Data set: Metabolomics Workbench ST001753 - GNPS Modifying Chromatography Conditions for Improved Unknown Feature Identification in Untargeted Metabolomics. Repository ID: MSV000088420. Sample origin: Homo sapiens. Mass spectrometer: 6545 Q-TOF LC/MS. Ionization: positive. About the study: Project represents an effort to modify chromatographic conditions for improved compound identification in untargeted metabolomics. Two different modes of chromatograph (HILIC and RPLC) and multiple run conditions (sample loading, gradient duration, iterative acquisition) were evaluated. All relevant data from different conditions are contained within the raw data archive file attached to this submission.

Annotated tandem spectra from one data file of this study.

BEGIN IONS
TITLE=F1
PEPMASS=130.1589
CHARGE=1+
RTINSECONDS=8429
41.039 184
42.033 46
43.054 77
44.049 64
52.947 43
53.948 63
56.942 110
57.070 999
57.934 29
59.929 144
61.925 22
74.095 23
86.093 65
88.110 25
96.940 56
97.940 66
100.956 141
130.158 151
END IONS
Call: The ion is C8H20N+. Class: Organonitrogen compounds. Confidence 1.00.
Annotated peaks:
- 41.039 = C3H5+
- 43.054 = C3H7+
- 44.049 = C2H6N+
- 57.070 = C4H9+
- 130.158 = C8H20N+ precursor

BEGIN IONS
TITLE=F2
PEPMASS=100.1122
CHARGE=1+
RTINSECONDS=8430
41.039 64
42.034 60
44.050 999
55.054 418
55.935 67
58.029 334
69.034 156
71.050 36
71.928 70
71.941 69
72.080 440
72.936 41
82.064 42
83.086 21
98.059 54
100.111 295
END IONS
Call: Ion C6H14N+, likely [M+H]+ of C6H13N; structure open. Confidence 0.97.
Annotated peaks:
- 41.039 = C3H5+
- 42.034 = C2H4N+
- 44.050 = C2H6N+
- 55.054 = C4H7+
- 72.080 = C4H10N+
- 100.111 = C6H14N+ precursor
Ranked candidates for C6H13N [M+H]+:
- CC1CCCCN1 0.13
- Cyclohexylamine, NC1CCCCC1 0.06
- 2,5-dimethylpyrrolidine, CC1CCC(C)N1 0.03
- something else 0.78

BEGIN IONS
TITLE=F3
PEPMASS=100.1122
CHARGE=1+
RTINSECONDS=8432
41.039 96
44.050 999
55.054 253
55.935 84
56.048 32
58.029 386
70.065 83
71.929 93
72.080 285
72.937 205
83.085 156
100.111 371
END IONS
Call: Ion C6H14N+, likely [M+H]+ of C6H13N; structure open. Confidence 0.97.
Annotated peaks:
- 41.039 = C3H5+
- 44.050 = C2H6N+
- 55.054 = C4H7+
- 70.065 = C4H8N+
- 72.080 = C4H10N+
- 83.085 = C6H11+
- 100.111 = C6H14N+ precursor
Ranked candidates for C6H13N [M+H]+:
- CC1CCCCN1 0.13
- Cyclohexylamine, NC1CCCCC1 0.06
- 2,5-dimethylpyrrolidine, CC1CCC(C)N1 0.03
- something else 0.78

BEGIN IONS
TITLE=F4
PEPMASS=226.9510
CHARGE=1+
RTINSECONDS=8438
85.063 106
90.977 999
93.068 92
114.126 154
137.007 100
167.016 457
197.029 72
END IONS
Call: Not annotated.

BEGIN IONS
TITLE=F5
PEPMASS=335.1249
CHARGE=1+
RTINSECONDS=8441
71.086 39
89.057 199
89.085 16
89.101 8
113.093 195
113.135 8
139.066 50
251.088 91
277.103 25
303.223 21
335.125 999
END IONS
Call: Not annotated.

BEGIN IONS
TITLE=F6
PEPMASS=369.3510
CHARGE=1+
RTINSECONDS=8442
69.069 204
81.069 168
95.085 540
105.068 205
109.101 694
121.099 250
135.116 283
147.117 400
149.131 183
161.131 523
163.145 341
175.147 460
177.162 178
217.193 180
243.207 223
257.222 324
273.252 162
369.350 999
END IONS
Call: The ion is C27H45+. May be an in-source fragment. Confidence 1.00.
Annotated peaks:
- 69.069 = C5H9+
- 95.085 = C7H11+
- 109.101 = C8H13+
- 135.116 = C10H15+
- 147.117 = C11H15+
- 149.131 = C11H17+
- 161.131 = C12H17+
- 175.147 = C13H19+
- 217.193 = C16H25+
- 369.350 = C27H45+ precursor

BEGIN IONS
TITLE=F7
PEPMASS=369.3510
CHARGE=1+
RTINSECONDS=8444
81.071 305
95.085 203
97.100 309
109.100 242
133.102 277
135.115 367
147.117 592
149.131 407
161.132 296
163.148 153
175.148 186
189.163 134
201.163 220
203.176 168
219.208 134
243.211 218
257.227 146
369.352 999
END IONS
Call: The ion is C27H45+. May be an in-source fragment. Confidence 1.00.
Annotated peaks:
- 81.071 = C6H9+
- 95.085 = C7H11+
- 97.100 = C7H13+
- 109.100 = C8H13+
- 147.117 = C11H15+
- 161.132 = C12H17+
- 163.148 = C12H19+
- 175.148 = C13H19+
- 189.163 = C14H21+
- 201.163 = C15H21+
- 243.211 = C18H27+
- 257.227 = C19H29+
- 369.352 = C27H45+ precursor

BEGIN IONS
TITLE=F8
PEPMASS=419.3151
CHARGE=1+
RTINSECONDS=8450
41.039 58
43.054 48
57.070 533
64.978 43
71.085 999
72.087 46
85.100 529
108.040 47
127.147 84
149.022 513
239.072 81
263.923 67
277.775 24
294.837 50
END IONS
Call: Bis(3,5,5-trimethylhexyl) phthalate, C26H42O4, [M+H]+, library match (level 2). SMILES CC(CCOC(=O)c1ccccc1C(=O)OCCC(C)CC(C)(C)C)CC(C)(C)C Stereochemistry is not determined.
Annotated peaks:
- 43.054 = C3H7+
- 57.070 = C4H9+
- 71.085 = C5H11+
- 85.100 = C6H13+

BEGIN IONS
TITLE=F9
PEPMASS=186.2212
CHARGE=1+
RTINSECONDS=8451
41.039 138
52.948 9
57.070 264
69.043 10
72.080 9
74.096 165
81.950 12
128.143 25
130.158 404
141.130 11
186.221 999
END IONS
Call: Tributylamine, C12H27N, [M+H]+, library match (level 2). SMILES CCCCN(CCCC)CCCC.
Annotated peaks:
- 57.070 = C4H9+ (piece *CCCC)
- 72.080 = C4H10N+
- 74.096 = C4H12N+
- 128.143 = C8H18N+ (piece *N(CCCC)CCCC)
- 130.158 = C8H20N+ (piece *N(CCCC)CCCC)
- 186.221 = C12H28N+ precursor

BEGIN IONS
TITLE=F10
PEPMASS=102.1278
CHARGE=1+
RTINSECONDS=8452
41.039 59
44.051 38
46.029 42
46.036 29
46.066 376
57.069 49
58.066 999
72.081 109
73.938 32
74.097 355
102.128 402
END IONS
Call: The ion is C6H16N+. Class: Organonitrogen compounds. Confidence 1.00.
Annotated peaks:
- 41.039 = C3H5+
- 46.066 = C2H8N+
- 57.069 = C4H9+
- 58.066 = C3H8N+
- 72.081 = C4H10N+
- 74.097 = C4H12N+
- 102.128 = C6H16N+ precursor

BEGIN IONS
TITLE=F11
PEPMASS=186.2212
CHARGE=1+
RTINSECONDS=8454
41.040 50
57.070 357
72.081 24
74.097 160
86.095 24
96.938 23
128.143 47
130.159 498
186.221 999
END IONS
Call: The ion is C12H28N+. Class: Organonitrogen compounds. Confidence 1.00.
Annotated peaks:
- 57.070 = C4H9+
- 72.081 = C4H10N+
- 74.097 = C4H12N+
- 128.143 = C8H18N+
- 130.159 = C8H20N+
- 186.221 = C12H28N+ precursor

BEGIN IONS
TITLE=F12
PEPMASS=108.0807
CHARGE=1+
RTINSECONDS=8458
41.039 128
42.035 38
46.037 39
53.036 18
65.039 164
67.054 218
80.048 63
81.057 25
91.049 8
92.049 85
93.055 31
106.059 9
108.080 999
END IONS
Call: Putatively 2,6-Dimethylpyridine (C7H9N, [M+H]+): Cc1cccc(C)n1.
Annotated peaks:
- 41.039 = C3H5+
- 65.039 = C5H5+
- 67.054 = C5H7+
- 80.048 = C5H6N+
- 92.049 = C6H6N+
- 108.080 = C7H10N+ precursor

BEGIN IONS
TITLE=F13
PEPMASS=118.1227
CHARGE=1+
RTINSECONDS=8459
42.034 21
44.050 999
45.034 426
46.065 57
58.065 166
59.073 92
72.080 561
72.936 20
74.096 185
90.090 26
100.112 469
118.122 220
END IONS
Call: N,N-Diethylethanolamine, C6H15NO, [M+H]+, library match (level 2). SMILES CCN(CC)CCO Stereochemistry is not determined.
Annotated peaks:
- 44.050 = C2H6N+
- 45.034 = C2H5O+
- 46.065 = C2H8N+
- 58.065 = C3H8N+
- 72.080 = C4H10N+
- 74.096 = C4H12N+
- 100.112 = C6H14N+
- 118.122 = C6H16NO+ precursor

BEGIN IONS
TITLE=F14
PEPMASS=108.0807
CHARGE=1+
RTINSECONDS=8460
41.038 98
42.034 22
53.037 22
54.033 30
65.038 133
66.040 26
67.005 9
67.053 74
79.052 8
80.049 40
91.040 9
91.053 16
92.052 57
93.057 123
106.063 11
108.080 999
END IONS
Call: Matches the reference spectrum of 2,6-Dimethylpyridine. Formula C7H9N, ion [M+H]+, structure Cc1cccc(C)n1.
Annotated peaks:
- 41.038 = C3H5+
- 42.034 = C2H4N+
- 65.038 = C5H5+
- 67.053 = C5H7+
- 80.049 = C5H6N+
- 93.057 = C6H7N+•
- 108.080 = C7H10N+ precursor

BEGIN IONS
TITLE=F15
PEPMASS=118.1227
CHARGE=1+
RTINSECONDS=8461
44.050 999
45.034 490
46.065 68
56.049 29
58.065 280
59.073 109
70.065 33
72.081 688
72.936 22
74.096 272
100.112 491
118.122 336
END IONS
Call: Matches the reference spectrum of N,N-Diethylethanolamine. Formula C6H15NO, ion [M+H]+, structure CCN(CC)CCO.
Annotated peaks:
- 44.050 = C2H6N+
- 45.034 = C2H5O+
- 46.065 = C2H8N+
- 56.049 = C3H6N+
- 58.065 = C3H8N+
- 70.065 = C4H8N+
- 72.081 = C4H10N+
- 74.096 = C4H12N+
- 100.112 = C6H14N+
- 118.122 = C6H16NO+ precursor

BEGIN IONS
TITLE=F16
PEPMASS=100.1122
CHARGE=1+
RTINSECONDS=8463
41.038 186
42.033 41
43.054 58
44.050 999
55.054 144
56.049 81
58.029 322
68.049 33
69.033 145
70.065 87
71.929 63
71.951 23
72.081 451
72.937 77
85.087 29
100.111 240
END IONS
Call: Ion C6H14N+, likely [M+H]+ of C6H13N; structure open. Confidence 0.97.
Annotated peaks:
- 41.038 = C3H5+
- 42.033 = C2H4N+
- 43.054 = C3H7+
- 44.050 = C2H6N+
- 55.054 = C4H7+
- 56.049 = C3H6N+
- 70.065 = C4H8N+
- 72.081 = C4H10N+
- 100.111 = C6H14N+ precursor
Ranked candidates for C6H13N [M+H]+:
- CC1CCCCN1 0.13
- Cyclohexylamine, NC1CCCCC1 0.06
- 2,5-dimethylpyrrolidine, CC1CCC(C)N1 0.03
- something else 0.78

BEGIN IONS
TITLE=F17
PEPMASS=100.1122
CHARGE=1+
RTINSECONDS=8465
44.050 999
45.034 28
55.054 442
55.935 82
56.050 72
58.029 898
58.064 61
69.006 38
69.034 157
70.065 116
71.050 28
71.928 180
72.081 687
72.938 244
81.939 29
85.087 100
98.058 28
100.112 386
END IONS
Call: Ion C6H14N+, likely [M+H]+ of C6H13N; structure open. Confidence 0.97.
Annotated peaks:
- 44.050 = C2H6N+
- 55.054 = C4H7+
- 56.050 = C3H6N+
- 58.064 = C3H8N+
- 70.065 = C4H8N+
- 72.081 = C4H10N+
- 100.112 = C6H14N+ precursor
Ranked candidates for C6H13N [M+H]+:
- CC1CCCCN1 0.13
- Cyclohexylamine, NC1CCCCC1 0.06
- 2,5-dimethylpyrrolidine, CC1CCC(C)N1 0.03
- something else 0.78

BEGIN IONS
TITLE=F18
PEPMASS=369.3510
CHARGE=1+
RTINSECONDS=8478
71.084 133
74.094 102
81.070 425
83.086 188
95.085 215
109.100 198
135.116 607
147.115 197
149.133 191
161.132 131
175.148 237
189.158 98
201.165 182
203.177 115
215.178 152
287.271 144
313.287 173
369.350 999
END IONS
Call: The ion is C27H45+. Class: Steroids and steroid derivatives. Confidence 1.00.
Annotated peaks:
- 81.070 = C6H9+
- 83.086 = C6H11+
- 95.085 = C7H11+
- 109.100 = C8H13+
- 135.116 = C10H15+
- 149.133 = C11H17+
- 161.132 = C12H17+
- 175.148 = C13H19+
- 215.178 = C16H23+
- 287.271 = C21H35+
- 313.287 = C23H37+
- 369.350 = C27H45+ precursor

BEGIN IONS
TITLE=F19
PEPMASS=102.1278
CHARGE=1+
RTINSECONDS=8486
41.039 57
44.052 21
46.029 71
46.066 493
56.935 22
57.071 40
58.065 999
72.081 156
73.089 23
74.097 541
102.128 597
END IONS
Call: The ion is C6H16N+. Class: Organonitrogen compounds. Confidence 1.00.
Annotated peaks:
- 41.039 = C3H5+
- 46.066 = C2H8N+
- 58.065 = C3H8N+
- 72.081 = C4H10N+
- 74.097 = C4H12N+
- 102.128 = C6H16N+ precursor

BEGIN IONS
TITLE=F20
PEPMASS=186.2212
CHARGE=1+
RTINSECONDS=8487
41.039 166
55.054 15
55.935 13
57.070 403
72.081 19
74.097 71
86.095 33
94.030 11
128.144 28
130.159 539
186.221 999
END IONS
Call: C12H27N, seen as [M+H]+. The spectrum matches Tributylamine, CCCCN(CCCC)CCCC (MSI level 2).
Annotated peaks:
- 57.070 = C4H9+ (piece *CCCC)
- 72.081 = C4H10N+
- 74.097 = C4H12N+
- 86.095 = C5H12N+
- 128.144 = C8H18N+ (piece *N(CCCC)CCCC)
- 130.159 = C8H20N+ (piece *N(CCCC)CCCC)
- 186.221 = C12H28N+ precursor

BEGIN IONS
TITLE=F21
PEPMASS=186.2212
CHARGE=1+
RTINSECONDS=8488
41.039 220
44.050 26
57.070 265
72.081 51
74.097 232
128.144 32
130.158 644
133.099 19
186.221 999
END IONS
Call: The ion is C12H28N+. Confidence 1.00.
Annotated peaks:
- 41.039 = C3H5+
- 57.070 = C4H9+
- 72.081 = C4H10N+
- 74.097 = C4H12N+
- 130.158 = C8H20N+
- 186.221 = C12H28N+ precursor

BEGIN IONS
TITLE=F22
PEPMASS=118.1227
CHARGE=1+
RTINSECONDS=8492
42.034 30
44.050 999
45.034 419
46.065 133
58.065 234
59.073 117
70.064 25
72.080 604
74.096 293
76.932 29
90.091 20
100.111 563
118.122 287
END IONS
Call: Putatively N,N-Diethylethanolamine (C6H15NO, [M+H]+): CCN(CC)CCO.
Annotated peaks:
- 44.050 = C2H6N+
- 45.034 = C2H5O+
- 46.065 = C2H8N+
- 58.065 = C3H8N+
- 70.064 = C4H8N+
- 72.080 = C4H10N+
- 74.096 = C4H12N+
- 100.111 = C6H14N+
- 118.122 = C6H16NO+ precursor

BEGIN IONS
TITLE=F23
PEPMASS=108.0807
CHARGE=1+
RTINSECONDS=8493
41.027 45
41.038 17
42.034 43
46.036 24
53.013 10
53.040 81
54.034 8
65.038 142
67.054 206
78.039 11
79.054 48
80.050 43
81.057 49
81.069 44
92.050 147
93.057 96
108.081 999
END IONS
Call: Level 3: C7H9N | [M+H]+ | 2,6-Dimethylpyridine or isomer | Cc1cccc(C)n1 The isomer 3,5-Dimethylpyridine (Cc1cncc(C)c1) fits about as well.
Annotated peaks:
- 65.038 = C5H5+
- 67.054 = C5H7+
- 79.054 = C6H7+
- 80.050 = C5H6N+
- 92.050 = C6H6N+
- 93.057 = C6H7N+•
- 108.081 = C7H10N+ precursor

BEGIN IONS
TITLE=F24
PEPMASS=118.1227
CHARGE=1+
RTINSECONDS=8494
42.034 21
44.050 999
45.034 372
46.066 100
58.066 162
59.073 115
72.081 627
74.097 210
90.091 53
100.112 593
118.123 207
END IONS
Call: N,N-Diethylethanolamine, C6H15NO, [M+H]+, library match (level 2). SMILES CCN(CC)CCO No standard was run, so an isomer is possible.
Annotated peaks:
- 44.050 = C2H6N+
- 45.034 = C2H5O+
- 46.066 = C2H8N+
- 58.066 = C3H8N+
- 72.081 = C4H10N+
- 74.097 = C4H12N+
- 100.112 = C6H14N+
- 118.123 = C6H16NO+ precursor

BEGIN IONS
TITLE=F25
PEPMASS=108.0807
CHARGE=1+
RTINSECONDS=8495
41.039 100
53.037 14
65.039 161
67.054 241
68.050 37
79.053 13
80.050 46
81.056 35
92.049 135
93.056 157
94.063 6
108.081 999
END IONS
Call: [M+H]+ of 2,6-Dimethylpyridine (C7H9N); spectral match. Cc1cccc(C)n1 Regioisomers cannot be ruled out by MS2.
Annotated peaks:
- 41.039 = C3H5+
- 65.039 = C5H5+
- 67.054 = C5H7+
- 92.049 = C6H6N+
- 93.056 = C6H7N+•
- 108.081 = C7H10N+ precursor

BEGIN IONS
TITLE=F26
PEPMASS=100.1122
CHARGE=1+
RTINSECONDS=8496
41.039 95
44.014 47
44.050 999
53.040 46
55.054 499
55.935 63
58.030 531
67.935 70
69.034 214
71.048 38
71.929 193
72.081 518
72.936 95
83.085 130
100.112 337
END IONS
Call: Ion C6H14N+, likely [M+H]+ of C6H13N; structure open. Confidence 0.97.
Annotated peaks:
- 41.039 = C3H5+
- 44.050 = C2H6N+
- 55.054 = C4H7+
- 72.081 = C4H10N+
- 83.085 = C6H11+
- 100.112 = C6H14N+ precursor
Ranked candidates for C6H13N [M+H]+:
- CC1CCCCN1 0.13
- Cyclohexylamine, NC1CCCCC1 0.06
- 2,5-dimethylpyrrolidine, CC1CCC(C)N1 0.03
- something else 0.78

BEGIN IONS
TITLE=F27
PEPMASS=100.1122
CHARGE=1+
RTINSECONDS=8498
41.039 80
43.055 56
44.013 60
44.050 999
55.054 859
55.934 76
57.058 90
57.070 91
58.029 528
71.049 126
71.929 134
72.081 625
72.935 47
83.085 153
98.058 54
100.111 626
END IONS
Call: Ion C6H14N+, likely [M+H]+ of C6H13N; structure open. Confidence 0.96.
Annotated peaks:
- 41.039 = C3H5+
- 43.055 = C3H7+
- 44.050 = C2H6N+
- 55.054 = C4H7+
- 57.070 = C4H9+
- 72.081 = C4H10N+
- 83.085 = C6H11+
- 100.111 = C6H14N+ precursor
Ranked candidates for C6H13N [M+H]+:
- CC1CCCCN1 0.13
- Cyclohexylamine, NC1CCCCC1 0.06
- 2,5-dimethylpyrrolidine, CC1CCC(C)N1 0.03
- something else 0.78

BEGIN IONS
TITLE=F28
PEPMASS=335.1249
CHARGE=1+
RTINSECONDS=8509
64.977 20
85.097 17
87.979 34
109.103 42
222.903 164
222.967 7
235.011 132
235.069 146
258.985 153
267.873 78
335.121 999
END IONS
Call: Not annotated.

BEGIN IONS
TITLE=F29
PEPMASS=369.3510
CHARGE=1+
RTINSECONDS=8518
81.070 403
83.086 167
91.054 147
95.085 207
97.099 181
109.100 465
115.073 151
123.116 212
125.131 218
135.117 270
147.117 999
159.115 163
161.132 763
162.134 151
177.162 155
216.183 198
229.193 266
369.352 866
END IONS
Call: The ion is C27H45+. Confidence 0.97.
Annotated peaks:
- 81.070 = C6H9+
- 83.086 = C6H11+
- 91.054 = C7H7+
- 95.085 = C7H11+
- 123.116 = C9H15+
- 125.131 = C9H17+
- 135.117 = C10H15+
- 147.117 = C11H15+
- 161.132 = C12H17+
- 369.352 = C27H45+ precursor
